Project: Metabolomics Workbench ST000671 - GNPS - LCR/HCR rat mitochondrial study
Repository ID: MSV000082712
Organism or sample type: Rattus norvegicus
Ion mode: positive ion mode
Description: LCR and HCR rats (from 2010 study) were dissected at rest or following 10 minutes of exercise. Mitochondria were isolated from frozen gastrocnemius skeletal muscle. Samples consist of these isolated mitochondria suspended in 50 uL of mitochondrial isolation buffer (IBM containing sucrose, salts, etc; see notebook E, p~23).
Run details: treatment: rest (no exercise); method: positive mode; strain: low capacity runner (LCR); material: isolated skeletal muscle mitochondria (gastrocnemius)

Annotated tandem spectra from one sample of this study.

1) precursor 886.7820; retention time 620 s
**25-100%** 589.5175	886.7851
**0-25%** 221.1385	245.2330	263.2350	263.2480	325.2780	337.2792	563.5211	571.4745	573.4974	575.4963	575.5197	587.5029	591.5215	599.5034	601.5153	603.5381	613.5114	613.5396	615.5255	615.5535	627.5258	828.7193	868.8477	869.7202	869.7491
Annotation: Composition C56H104NO6+; not identified further. Estimated probability 1.00.

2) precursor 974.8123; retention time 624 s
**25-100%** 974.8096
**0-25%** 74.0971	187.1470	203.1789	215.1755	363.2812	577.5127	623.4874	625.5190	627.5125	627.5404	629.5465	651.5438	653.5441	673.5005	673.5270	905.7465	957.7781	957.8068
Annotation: Fragment formulas: 629.5465 C41H73O4+, 627.5125 C44H67O2+, 625.5190 C41H69O4+, 203.1789 C15H23+. Composition C63H108NO6+; not identified further. Estimated probability 1.00.

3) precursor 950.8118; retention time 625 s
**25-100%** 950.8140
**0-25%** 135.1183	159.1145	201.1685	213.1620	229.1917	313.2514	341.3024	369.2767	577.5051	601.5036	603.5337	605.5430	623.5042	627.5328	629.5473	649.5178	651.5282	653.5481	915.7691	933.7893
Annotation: Level 3: TG 58:7 | C61H104O6 | [M+NH4]+. Only the total of carbons and double bonds is known.

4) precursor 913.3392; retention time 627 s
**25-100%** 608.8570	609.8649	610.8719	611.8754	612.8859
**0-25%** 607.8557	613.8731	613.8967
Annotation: No confident match or formula.

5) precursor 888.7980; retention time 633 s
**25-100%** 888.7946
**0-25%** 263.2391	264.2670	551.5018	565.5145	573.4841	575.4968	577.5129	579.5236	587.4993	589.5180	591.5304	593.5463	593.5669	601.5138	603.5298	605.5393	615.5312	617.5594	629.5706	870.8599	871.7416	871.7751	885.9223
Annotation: triacylglycerol; TG 53:3; C56H102O6; [M+NH4]+.

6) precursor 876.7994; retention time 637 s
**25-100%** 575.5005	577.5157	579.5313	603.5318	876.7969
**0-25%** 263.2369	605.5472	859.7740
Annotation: Level 3: TG 52:2 | C55H102O6 | [M+NH4]+. Sum composition; the individual chains are not resolved.

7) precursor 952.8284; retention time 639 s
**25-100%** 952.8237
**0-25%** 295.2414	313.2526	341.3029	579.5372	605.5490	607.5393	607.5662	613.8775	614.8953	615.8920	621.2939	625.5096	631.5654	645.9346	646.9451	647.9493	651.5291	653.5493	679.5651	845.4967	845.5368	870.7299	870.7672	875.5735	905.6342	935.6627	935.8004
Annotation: Level 3: TG 58:6 | C61H106O6 | [M+NH4]+.

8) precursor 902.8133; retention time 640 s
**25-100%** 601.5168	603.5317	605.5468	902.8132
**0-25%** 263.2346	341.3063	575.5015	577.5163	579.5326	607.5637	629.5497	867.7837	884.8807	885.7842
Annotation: [M+NH4]+ of TG 54:3, C57H104O6 (rule-based lipid annotation). Only the total of carbons and double bonds is known.

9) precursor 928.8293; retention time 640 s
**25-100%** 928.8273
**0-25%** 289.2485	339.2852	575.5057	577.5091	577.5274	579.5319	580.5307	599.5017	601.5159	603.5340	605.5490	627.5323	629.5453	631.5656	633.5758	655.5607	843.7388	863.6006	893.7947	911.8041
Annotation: triacylglycerol; TG 56:4; C59H106O6; [M+NH4]+. Sum composition; the individual chains are not resolved.

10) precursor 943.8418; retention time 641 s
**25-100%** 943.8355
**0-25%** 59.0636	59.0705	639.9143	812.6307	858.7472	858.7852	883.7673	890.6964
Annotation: Composition C59H111N2O6+; not identified further. Another ion of the same compound would help confirm this. Estimated probability 0.97.

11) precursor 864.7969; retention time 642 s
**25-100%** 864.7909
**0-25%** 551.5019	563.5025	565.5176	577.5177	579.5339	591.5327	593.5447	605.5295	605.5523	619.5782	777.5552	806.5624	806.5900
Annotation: triacylglycerol; TG 51:1; C54H102O6; [M+NH4]+.

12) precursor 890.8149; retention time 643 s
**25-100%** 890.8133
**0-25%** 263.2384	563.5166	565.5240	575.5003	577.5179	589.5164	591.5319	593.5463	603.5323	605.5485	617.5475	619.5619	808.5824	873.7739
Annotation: Lipid: TG 53:2 (C56H104O6, [M+NH4]+).

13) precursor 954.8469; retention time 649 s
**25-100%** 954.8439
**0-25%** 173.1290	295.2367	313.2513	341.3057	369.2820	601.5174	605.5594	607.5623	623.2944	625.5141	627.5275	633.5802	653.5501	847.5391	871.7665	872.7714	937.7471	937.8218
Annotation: Composition C61H112NO6+; not identified further. Estimated probability 0.99.

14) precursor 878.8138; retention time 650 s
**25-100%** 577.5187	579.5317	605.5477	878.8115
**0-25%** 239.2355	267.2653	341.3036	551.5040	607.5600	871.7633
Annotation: Lipid: TG 52:1 (C55H104O6, [M+NH4]+).

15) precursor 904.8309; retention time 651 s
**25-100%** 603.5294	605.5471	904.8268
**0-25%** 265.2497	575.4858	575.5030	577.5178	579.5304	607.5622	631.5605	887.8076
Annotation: Assigned ions: 887.8076 C57H107O6+, 607.5622 C39H75O4+, 605.5471 C39H73O4+. Lipid: TG 54:2 (C57H106O6, [M+NH4]+).

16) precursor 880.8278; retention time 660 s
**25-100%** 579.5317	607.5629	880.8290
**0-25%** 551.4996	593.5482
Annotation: [M+NH4]+ of TG 52:0, C55H106O6 (rule-based lipid annotation). Sum composition; the individual chains are not resolved.

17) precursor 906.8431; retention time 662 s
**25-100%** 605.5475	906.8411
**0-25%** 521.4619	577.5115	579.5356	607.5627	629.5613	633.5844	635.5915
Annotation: triacylglycerol; TG 54:1; C57H108O6; [M+NH4]+.

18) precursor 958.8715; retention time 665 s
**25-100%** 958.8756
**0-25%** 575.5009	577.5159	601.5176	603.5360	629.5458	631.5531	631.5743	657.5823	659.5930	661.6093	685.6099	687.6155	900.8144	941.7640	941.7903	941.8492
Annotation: Assigned ions: 661.6093 C43H81O4+, 659.5930 C43H79O4+, 575.5009 C37H67O4+. [M+NH4]+ of TG 58:3, C61H112O6 (rule-based lipid annotation).

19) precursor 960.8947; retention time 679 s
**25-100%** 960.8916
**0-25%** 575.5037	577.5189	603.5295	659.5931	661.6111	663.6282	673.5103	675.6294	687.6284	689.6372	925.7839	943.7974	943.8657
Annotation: Main product ions: 687.6284 C45H83O4+, 663.6282 C43H83O4+, 661.6111 C43H81O4+, 659.5931 C43H79O4+, 603.5295 C39H71O4+, 575.5037 C37H67O4+. triacylglycerol; TG 58:2; C61H114O6; [M+NH4]+.

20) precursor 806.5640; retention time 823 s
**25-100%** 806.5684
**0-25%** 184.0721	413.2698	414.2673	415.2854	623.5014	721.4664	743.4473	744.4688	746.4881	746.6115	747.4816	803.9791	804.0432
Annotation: Lipid: PC 38:6 (C46H80NO8P, [M+H]+). Sum composition; the individual chains are not resolved.

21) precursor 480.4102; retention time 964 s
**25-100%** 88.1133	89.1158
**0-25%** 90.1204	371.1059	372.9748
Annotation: No confident match or formula.

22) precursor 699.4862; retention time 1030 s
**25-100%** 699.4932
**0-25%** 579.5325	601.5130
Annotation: Ion C37H73NaO8P+, likely [M+Na]+ of C37H73O8P; structure open. Estimated probability 0.99.

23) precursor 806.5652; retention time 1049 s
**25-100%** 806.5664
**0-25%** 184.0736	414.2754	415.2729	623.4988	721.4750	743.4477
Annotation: Level 3: PC 38:6 | C46H80NO8P | [M+H]+.
